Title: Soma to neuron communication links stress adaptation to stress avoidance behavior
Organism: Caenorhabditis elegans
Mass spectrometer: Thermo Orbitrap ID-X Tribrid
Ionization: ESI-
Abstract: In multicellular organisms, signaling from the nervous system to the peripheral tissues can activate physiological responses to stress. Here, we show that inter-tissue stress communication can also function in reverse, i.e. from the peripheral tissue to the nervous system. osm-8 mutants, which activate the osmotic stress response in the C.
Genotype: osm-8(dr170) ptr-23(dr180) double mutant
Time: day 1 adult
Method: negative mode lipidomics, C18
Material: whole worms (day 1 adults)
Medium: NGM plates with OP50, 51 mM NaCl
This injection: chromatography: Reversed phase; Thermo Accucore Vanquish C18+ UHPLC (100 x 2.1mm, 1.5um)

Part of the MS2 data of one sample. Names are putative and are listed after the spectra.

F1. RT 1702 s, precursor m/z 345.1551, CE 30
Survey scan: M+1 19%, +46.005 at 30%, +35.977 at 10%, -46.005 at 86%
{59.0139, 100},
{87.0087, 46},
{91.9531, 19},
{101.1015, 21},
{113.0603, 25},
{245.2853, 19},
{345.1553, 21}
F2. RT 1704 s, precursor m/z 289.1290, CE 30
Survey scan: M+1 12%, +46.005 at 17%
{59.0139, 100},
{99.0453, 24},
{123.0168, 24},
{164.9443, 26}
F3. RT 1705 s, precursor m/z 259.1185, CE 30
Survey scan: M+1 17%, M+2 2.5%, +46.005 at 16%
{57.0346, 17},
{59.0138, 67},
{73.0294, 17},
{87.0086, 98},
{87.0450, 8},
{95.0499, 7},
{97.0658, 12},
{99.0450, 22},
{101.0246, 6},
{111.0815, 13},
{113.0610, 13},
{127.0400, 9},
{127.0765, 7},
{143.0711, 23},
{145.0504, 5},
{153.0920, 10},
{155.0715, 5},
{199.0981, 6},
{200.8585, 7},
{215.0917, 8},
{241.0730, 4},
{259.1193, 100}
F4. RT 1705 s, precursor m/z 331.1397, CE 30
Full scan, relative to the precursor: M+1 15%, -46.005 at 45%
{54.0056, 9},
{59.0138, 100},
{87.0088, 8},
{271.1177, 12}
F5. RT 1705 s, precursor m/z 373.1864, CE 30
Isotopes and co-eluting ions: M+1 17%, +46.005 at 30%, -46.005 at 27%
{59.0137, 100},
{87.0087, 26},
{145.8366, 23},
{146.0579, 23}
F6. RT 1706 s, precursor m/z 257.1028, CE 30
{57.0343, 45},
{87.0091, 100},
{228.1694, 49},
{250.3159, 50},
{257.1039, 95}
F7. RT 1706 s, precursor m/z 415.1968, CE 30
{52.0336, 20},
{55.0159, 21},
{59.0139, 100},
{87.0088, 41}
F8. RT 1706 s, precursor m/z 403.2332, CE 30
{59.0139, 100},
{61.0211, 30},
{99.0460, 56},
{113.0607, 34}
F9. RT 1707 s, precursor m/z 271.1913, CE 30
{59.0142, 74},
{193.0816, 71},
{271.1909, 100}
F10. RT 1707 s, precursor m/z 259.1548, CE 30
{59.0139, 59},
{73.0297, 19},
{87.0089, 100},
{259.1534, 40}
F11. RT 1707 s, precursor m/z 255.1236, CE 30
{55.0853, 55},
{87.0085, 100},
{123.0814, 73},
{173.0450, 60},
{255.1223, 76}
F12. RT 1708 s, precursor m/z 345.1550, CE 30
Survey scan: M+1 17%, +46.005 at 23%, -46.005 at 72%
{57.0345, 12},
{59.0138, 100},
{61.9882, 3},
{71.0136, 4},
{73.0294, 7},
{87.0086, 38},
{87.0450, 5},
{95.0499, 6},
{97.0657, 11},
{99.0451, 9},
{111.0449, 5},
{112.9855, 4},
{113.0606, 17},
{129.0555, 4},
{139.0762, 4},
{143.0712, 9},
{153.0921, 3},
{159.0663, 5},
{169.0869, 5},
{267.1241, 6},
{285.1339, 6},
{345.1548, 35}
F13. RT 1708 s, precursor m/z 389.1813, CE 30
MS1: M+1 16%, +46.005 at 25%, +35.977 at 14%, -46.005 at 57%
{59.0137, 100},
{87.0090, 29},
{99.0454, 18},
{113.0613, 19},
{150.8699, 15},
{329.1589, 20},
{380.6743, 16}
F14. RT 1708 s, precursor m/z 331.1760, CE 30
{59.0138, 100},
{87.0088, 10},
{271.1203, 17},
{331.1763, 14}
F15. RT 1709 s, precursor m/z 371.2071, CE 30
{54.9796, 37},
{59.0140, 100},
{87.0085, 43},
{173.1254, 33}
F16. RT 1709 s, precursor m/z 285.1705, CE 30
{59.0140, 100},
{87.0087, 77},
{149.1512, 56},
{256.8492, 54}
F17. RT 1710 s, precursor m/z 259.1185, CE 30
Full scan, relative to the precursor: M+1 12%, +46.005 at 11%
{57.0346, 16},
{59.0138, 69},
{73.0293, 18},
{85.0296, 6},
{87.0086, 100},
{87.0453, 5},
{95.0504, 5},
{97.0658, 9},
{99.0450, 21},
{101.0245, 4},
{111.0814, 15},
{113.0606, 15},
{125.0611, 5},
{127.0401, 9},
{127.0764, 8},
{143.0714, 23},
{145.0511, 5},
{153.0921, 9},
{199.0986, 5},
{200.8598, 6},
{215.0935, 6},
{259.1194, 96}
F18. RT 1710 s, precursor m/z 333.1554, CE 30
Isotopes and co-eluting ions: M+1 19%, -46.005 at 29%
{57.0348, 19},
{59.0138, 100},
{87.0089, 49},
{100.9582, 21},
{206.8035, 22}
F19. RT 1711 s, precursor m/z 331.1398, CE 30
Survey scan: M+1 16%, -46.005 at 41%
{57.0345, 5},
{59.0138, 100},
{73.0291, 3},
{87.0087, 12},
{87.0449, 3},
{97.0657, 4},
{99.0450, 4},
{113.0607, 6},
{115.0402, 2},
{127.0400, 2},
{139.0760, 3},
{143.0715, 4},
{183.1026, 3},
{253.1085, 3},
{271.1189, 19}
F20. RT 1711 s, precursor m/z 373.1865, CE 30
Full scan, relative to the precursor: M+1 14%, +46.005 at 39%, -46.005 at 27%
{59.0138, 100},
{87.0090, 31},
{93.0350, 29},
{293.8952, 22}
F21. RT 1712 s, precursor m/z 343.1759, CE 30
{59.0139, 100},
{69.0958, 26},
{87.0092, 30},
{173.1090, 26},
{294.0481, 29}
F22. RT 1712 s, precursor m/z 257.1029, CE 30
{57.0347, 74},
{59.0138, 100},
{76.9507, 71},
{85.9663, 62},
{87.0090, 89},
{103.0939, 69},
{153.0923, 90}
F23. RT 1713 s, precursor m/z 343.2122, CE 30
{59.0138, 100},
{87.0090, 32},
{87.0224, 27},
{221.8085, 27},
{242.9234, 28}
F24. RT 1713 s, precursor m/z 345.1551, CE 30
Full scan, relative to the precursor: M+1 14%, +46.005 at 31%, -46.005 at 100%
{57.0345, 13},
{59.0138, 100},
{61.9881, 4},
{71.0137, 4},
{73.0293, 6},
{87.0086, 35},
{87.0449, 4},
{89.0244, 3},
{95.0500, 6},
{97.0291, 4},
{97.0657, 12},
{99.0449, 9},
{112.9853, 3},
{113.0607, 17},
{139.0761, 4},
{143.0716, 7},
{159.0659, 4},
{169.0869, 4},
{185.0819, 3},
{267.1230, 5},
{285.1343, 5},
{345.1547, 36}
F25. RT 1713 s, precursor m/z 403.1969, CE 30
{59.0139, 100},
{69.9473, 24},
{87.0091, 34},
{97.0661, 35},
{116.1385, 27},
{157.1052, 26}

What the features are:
F1 (345.1551): Ion formula C16H25O8-; adduct and structure open.
Peak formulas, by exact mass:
  59.0139 C2H3O2-
  87.0087 C3H3O3-
  113.0603 C6H9O2-
  345.1553 precursor
F2 (289.1290): Ion formula C13H21O7-; adduct and structure open.
Peak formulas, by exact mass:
  59.0139 C2H3O2-
  99.0453 C5H7O2- loss of C8H14O5
F3 (259.1185): Ion formula C12H19O6-; adduct and structure open.
Peak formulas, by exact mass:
  57.0346 C3H5O-
  59.0138 C2H3O2-
  73.0294 C3H5O2- loss of C9H14O4
  87.0086 C3H3O3- loss of C9H16O3
  87.0450 C4H7O2- loss of C8H12O4
  95.0499 C6H7O- loss of C6H12O5
  97.0658 C6H9O- loss of C6H10O5
  99.0450 C5H7O2- loss of C7H12O4
  101.0246 C4H5O3- loss of C8H14O3
  111.0815 C7H11O- loss of C5H8O5
  113.0610 C6H9O2- loss of C6H10O4
  127.0400 C6H7O3- loss of C6H12O3
  127.0765 C7H11O2- loss of C5H8O4
  143.0711 C7H11O3- loss of C5H8O3
  145.0504 C6H9O4- loss of C6H10O2
  153.0920 C9H13O2- loss of C3H6O4
  155.0715 C8H11O3- loss of C4H8O3
  199.0981 C10H15O4- loss of C2H4O2
  215.0917 C10H15O5- loss of C2H4O
  259.1193 precursor
F4 (331.1397): Ion formula C15H23O8-; adduct and structure open.
Peak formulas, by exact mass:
  59.0138 C2H3O2-
  87.0088 C3H3O3-
F5 (373.1864): Ion formula C18H29O8-; adduct and structure open.
Peak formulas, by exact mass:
  59.0137 C2H3O2-
  87.0087 C3H3O3-
F6 (257.1028): Ion formula C12H17O6-; adduct and structure open.
Peak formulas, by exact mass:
  57.0343 C3H5O-
  87.0091 C3H3O3- loss of C9H14O3
  257.1039 precursor
Chance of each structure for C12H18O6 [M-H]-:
  C=CC(=O)OOC(=O)C(C)=CC(O)(O)C(C)(C)C, p=0.06
  CC1(C)OC2CCC3OC(C)(C(=O)O)OC3C2O1 (in silico), p=0.04
  not listed, p=0.90
F7 (415.1968): Ion formula C20H31O9-; adduct and structure open.
Peak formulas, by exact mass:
  59.0139 C2H3O2-
  87.0088 C3H3O3-
F8 (403.2332): Ion formula C20H35O8-; adduct and structure open.
Peak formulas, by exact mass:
  59.0139 C2H3O2-
  99.0460 C5H7O2-
  113.0607 C6H9O2-
F9 (271.1913): Ion formula C15H27O4-; adduct and structure open.
Peak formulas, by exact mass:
  59.0142 C2H3O2-
  271.1909 precursor
F10 (259.1548): Ion formula C13H23O5-; adduct and structure open.
Peak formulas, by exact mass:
  59.0139 C2H3O2-
  73.0297 C3H5O2- loss of C10H18O3
  87.0089 C3H3O3- loss of C10H20O2
  259.1534 precursor
F11 (255.1236): Ion formula C13H19O5-; adduct and structure open.
Peak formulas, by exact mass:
  87.0085 C3H3O3- loss of C10H16O2
  123.0814 C8H11O- loss of C5H8O4
  173.0450 C7H9O5- loss of C6H10
  255.1223 precursor
F12 (345.1550): Ion formula C16H25O8-; adduct and structure open.
Peak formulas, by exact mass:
  57.0345 C3H5O-
  59.0138 C2H3O2-
  71.0136 C3H3O2-
  73.0294 C3H5O2-
  87.0086 C3H3O3-
  87.0450 C4H7O2-
  95.0499 C6H7O-
  97.0657 C6H9O-
  99.0451 C5H7O2-
  111.0449 C6H7O2-
  113.0606 C6H9O2-
  129.0555 C6H9O3-
  143.0712 C7H11O3-
  159.0663 C7H11O4- loss of C9H14O4
  169.0869 C9H13O3- loss of C7H12O5
  267.1241 C14H19O5- loss of C2H6O3
  285.1339 C14H21O6- loss of C2H4O2
  345.1548 precursor
F13 (389.1813): Ion formula C18H29O9-; adduct and structure open.
Peak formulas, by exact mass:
  59.0137 C2H3O2-
  87.0090 C3H3O3-
  99.0454 C5H7O2-
  113.0613 C6H9O2-
F14 (331.1760): Ion formula C16H27O7-; adduct and structure open.
Peak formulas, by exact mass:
  59.0138 C2H3O2-
  87.0088 C3H3O3-
  331.1763 precursor
F15 (371.2071): Ion formula C19H31O7-; adduct and structure open.
Peak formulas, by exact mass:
  59.0140 C2H3O2-
  87.0085 C3H3O3-
F16 (285.1705): Ion formula C15H25O5-; adduct and structure open.
Peak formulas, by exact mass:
  59.0140 C2H3O2-
  87.0087 C3H3O3- loss of C12H22O2
F17 (259.1185): Ion formula C12H19O6-; adduct and structure open.
Peak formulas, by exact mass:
  57.0346 C3H5O-
  59.0138 C2H3O2-
  73.0293 C3H5O2- loss of C9H14O4
  85.0296 C4H5O2- loss of C8H14O4
  87.0086 C3H3O3- loss of C9H16O3
  87.0453 C4H7O2- loss of C8H12O4
  95.0504 C6H7O- loss of C6H12O5
  97.0658 C6H9O- loss of C6H10O5
  99.0450 C5H7O2- loss of C7H12O4
  101.0245 C4H5O3- loss of C8H14O3
  111.0814 C7H11O- loss of C5H8O5
  113.0606 C6H9O2- loss of C6H10O4
  125.0611 C7H9O2- loss of C5H10O4
  127.0401 C6H7O3- loss of C6H12O3
  127.0764 C7H11O2- loss of C5H8O4
  143.0714 C7H11O3- loss of C5H8O3
  145.0511 C6H9O4- loss of C6H10O2
  153.0921 C9H13O2- loss of C3H6O4
  259.1194 precursor
F18 (333.1554): Ion formula C15H25O8-; adduct and structure open.
Peak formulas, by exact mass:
  57.0348 C3H5O-
  59.0138 C2H3O2-
  87.0089 C3H3O3-
F19 (331.1398): Ion formula C15H23O8-; adduct and structure open.
Peak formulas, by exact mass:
  57.0345 C3H5O-
  59.0138 C2H3O2-
  87.0087 C3H3O3-
  97.0657 C6H9O-
  99.0450 C5H7O2-
  113.0607 C6H9O2-
  271.1189 C13H19O6- loss of C2H4O2
F20 (373.1865): Ion formula C18H29O8-; adduct and structure open.
Peak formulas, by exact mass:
  59.0138 C2H3O2-
  87.0090 C3H3O3-
  93.0350 C6H5O-
F21 (343.1759): Ion formula C17H27O7-; adduct and structure open.
Peak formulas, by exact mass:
  59.0139 C2H3O2-
  87.0092 C3H3O3-
F22 (257.1029): Ion formula C12H17O6-; adduct and structure open.
Peak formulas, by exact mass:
  57.0347 C3H5O-
  59.0138 C2H3O2- loss of C10H14O4
  87.0090 C3H3O3- loss of C9H14O3
  153.0923 C9H13O2- loss of C3H4O4
F23 (343.2122): Ion formula C18H31O6-; adduct and structure open.
Peak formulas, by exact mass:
  59.0138 C2H3O2-
  87.0090 C3H3O3-
F24 (345.1551): Ion formula C16H25O8-; adduct and structure open.
Peak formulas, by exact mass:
  57.0345 C3H5O-
  59.0138 C2H3O2-
  73.0293 C3H5O2-
  87.0086 C3H3O3-
  87.0449 C4H7O2-
  95.0500 C6H7O-
  97.0291 C5H5O2-
  97.0657 C6H9O-
  99.0449 C5H7O2-
  113.0607 C6H9O2-
  143.0716 C7H11O3-
  159.0659 C7H11O4- loss of C9H14O4
  169.0869 C9H13O3- loss of C7H12O5
  267.1230 C14H19O5- loss of C2H6O3
  285.1343 C14H21O6- loss of C2H4O2
  345.1547 precursor
F25 (403.1969): Ion formula C19H31O9-; adduct and structure open.
Peak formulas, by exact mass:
  59.0139 C2H3O2-
  87.0091 C3H3O3-
  97.0661 C6H9O-
